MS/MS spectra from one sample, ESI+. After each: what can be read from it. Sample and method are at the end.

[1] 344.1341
69.0338 45 C4H5O+
85.0285 207 C4H5O2+
97.0284 87 C5H5O2+
107.0491 81 C7H7O+
119.0491 122 C8H7O+
123.0440 232 C7H7O2+
127.0390 71 C6H7O3+
136.0757 537 C8H10NO+
147.0440 175 C9H7O2+
148.0756 104 C9H10NO+
160.0757 69 C10H10NO+
165.0547 999 C9H9O3+
178.0863 329 C10H12NO2+
182.0812 834 C9H12NO3+
224.0919 359 C11H14NO4+
280.1175 178 C14H18NO5+ (CH2O2 + H2O lost)
308.1122 249 C15H18NO6+ (2 H2O lost)
326.1231 151 C15H20NO7+ (H2O lost)
Call: The ion is C15H22NO8+. Estimated probability 1.00. RT 23 s.

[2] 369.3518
69.0702 163 C5H9+
81.0699 345 C6H9+
83.0854 247 C6H11+
93.0700 156 C7H9+
95.0854 528 C7H11+
97.1013 223 C7H13+
105.0700 197 C8H9+
109.1014 533 C8H13+
121.1013 244 C9H13+
123.1169 197 C9H15+
135.1168 520 C10H15+
147.1168 807 C11H15+
149.1323 229 C11H17+
161.1328 518 C12H17+
175.1482 286 C13H19+
215.1801 219 C16H23+
243.2101 156 C18H27+
369.3522 999 C27H45+ precursor
Call: The ion is C27H45+. Estimated probability 1.00. RT 3 s.

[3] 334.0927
143.0315 476 C4H8NaO4+
203.0525 58 C6H12NaO6+
214.0509 999 C7H13NNaO3S+
242.0999 40 C9H17NNaO5+ (C2H4O2S lost)
290.1028 69 C10H21NNaO5S+ (CO2 lost)
334.0927 219 C11H21NNaO7S+ precursor
Call: C11H21NNaO7S+; most likely C11H21NO7S as [M+Na]+. No structure assigned. Class: Carboxylic acids and derivatives. Estimated probability 0.94. RT 23 s.
Chance of each structure for C11H21NO7S [M+Na]+: CSCCC(NC(C=O)C(O)C(O)C(O)CO)C(=O)O (in silico) 12% | something else 88%

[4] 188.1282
56.9653 207
60.0449 76 C2H6NO+
73.0526 96
74.0603 99 C3H8NO+
84.9597 85
86.0602 127 C4H8NO+
86.0965 201 C5H12N+
100.9914 80
119.0015 73
128.1068 77 C7H14NO+ (C2H4O2 lost)
128.9860 81
142.1228 999 C8H16NO+ (CH2O2 lost)
146.9967 146
162.0917 89
165.0073 130
170.0815 87
179.0227 156
188.1280 107 C9H18NO3+ precursor
Call: The ion is C9H18NO3+. Estimated probability 0.99. RT 26 s.
Chance of each structure for C9H17NO3 [M+H]+: 4-methyl-2-(2-oxopropylamino)pentanoic acid, CC(=O)CNC(CC(C)C)C(=O)O 15% | something else 85%

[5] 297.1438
84.0809 29 C5H10N+
86.0966 22 C5H12N+
126.0551 59 C6H8NO2+
192.1019 519 C11H14NO2+
193.1058 24
194.1176 66 C11H16NO2+
210.1127 104 C11H16NO3+ (C3H5NO2 lost)
255.1338 118 C12H19N2O4+ (C2H2O lost)
279.1331 35 C14H19N2O4+ (H2O lost)
297.1440 999 C14H21N2O5+ precursor
Call: C14H21N2O5+; most likely C14H20N2O5 as [M+H]+. No structure assigned. Class: Carboxylic acids and derivatives. Estimated probability 0.86. RT 31 s.
Chance of each structure for C14H20N2O5 [M+H]+: CC(=O)NC(CCCCn1cc(O)c(=O)cc1C)C(=O)O (in silico) 10% | CC(=O)NC(CCCCn1ccc(=O)c(O)c1C)C(=O)O (in silico) 5% | CC(=O)NC(CCCCNCC(=O)c1ccco1)C(=O)O (in silico) 3% | something else 82%

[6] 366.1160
143.0315 380 C4H8NaO4+
246.0737 999 C11H13NNaO4+
247.0769 60
322.1259 68 C14H21NNaO6+ (CO2 lost)
366.1162 185 C15H21NNaO8+ precursor
Call: C15H21NNaO8+; most likely C15H21NO8 as [M+Na]+. No structure assigned. Class: Carboxylic acids and derivatives. Estimated probability 0.99. RT 23 s.
Chance of each structure for C15H21NO8 [M+Na]+: O=CC(NC(Cc1ccc(O)cc1)C(=O)O)C(O)C(O)C(O)CO (in silico) 9% | N-(1-deoxy-fructopyranos-1-yl)-tyrosine betaine, O=C(O)C(Cc1ccc(O)cc1)NCC1(O)OCC(O)C(O)C1O 7% | O=C(O)C(Cc1ccc(O)cc1)N=CC(O)C(O)C(O)C(O)CO (in silico) 3% | something else 81%

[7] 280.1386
72.0811 697 C4H10N+
84.0809 61 C5H10N+
85.0285 198 C4H5O2+
86.0965 81 C5H12N+
97.0285 74 C5H5O2+
104.1070 71 C5H14NO+
114.0914 583 C6H12NO+
118.0863 999 C5H12NO2+
127.0390 76 C6H7O3+
130.0862 56 C6H12NO2+
160.0969 537 C7H14NO3+
198.1126 146 C10H16NO3+ (CH6O4 lost)
216.1232 349 C10H18NO4+ (CH2O2 + H2O lost)
221.0188 81
234.1336 52 C10H20NO5+ (CH2O2 lost)
244.1179 326 C11H18NO5+ (2 H2O lost)
262.1283 220 C11H20NO6+ (H2O lost)
280.1386 93 C11H22NO7+ precursor
Call: C11H22NO7+; most likely C11H21NO7 as [M+H]+. No structure assigned. Estimated probability 0.98. RT 21 s.
Chance of each structure for C11H21NO7 [M+H]+: CC(C)C(NC(C=O)C(O)C(O)C(O)CO)C(=O)O 15% | N-(1-deoxy-fructopyranos-1-yl)-valine betaine, CC(C)C(NCC1(O)OCC(O)C(O)C1O)C(=O)O 10% | CC(C)C(NCC(=O)C(O)C(O)C(O)CO)C(=O)O 7% | N-(1-Deoxy-1-fructosyl)valine, CC(C)C(NCC1(O)OC(CO)C(O)C1O)C(=O)O 5% | CC(C)C(NC1OC(CO)C(O)C(O)C1O)C(=O)O 4% | something else 59%

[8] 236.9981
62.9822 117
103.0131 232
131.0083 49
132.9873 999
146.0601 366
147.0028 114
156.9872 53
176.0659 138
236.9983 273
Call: No confident match or formula. RT 22 s.

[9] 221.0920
85.0285 68 C4H5O2+
130.0652 360 C9H8N+ (C2H5NO3 lost)
132.0444 144 C8H6NO+ (C3H7NO2 lost)
157.0762 397 C10H9N2+ (CH2O2 + H2O lost)
158.0602 627 C10H8NO+ (CH5NO2 lost)
175.0867 999 C10H11N2O+ (CH2O2 lost)
184.9796 97
203.0815 254 C11H11N2O2+ (H2O lost)
221.0923 117 C11H13N2O3+ precursor
Call: C11H13N2O3+; most likely C11H12N2O3 as [M+H]+. No structure assigned. Estimated probability 0.94. RT 22 s.
Chance of each structure for C11H12N2O3 [M+H]+: Oxindolylalanine, NC(CC1C(=O)Nc2ccccc21)C(=O)O 37% | O=C(O)C1CC2c3ccccc3NOC2N1 4% | 2-(3-amino-2-oxo-3,4-dihydro-1H-quinolin-4-yl)acetic acid, NC1C(=O)Nc2ccccc2C1CC(=O)O 4% | O=C(O)C1CC2(O)c3ccccc3NC2N1 3% | something else 52%

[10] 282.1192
84.0445 132 C4H6NO+
98.9754 85
102.0550 66 C4H8NO2+
106.0486 153
110.0715 148 C5H8N3+
120.0655 90 C4H10NO3+
120.0808 102 C8H10N+
123.0794 174 C6H9N3+•
124.0870 259 C6H10N3+
135.0277 147
137.0457 168 C5H5N4O+
150.0776 999 C6H8N5+
151.0617 184 C6H7N4O+
152.0540 200
158.9966 85
162.9913 67
177.0070 80
282.1191 138 C11H16N5O4+ precursor
Call: The ion is C11H16N5O4+. Estimated probability 1.00. RT 28 s.

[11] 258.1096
62.9822 73
86.0965 80 C5H12N+
104.1070 999 C5H14NO+
112.0506 254
124.9999 91 C2H6O4P+
126.0662 55
154.9692 482
184.0735 64 C5H15NO4P+ (C3H6O2 lost)
258.1099 150 C8H21NO6P+ precursor
Call: The ion is C8H21NO6P+. Estimated probability 1.00. RT 21 s.

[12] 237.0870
74.0240 49 C2H4NO2+
118.0652 54 C8H8N+
130.0653 43 C9H8N+
132.9875 55
136.0760 64 C8H10NO+
146.0602 999 C9H8NO+ (C2H5NO3 lost)
147.0635 45
157.0762 145 C10H9N2+ (CH4O4 lost)
174.0554 50 C10H8NO2+ (CH5NO2 lost)
190.9530 41
203.0816 157
Call: C11H13N2O4+; most likely C11H12N2O4 as [M+H]+. No structure assigned. Estimated probability 0.95. RT 27 s.
Chance of each structure for C11H12N2O4 [M+H]+: O=C(O)C1CC2(OO)c3ccccc3NC2N1 22% | NC(CC12OOC1Nc1ccccc12)C(=O)O 11% | Formylkynurenine, NC(CC(=O)c1ccccc1NC=O)C(=O)O 8% | O=C(O)C1CC2c3ccccc3N(O)C2(O)N1 7% | 2-amino-3-[(3S)-3-hydroperoxyindol-3-yl]propanoic acid, NC(CC1(OO)C=Nc2ccccc21)C(=O)O 6% | something else 46%
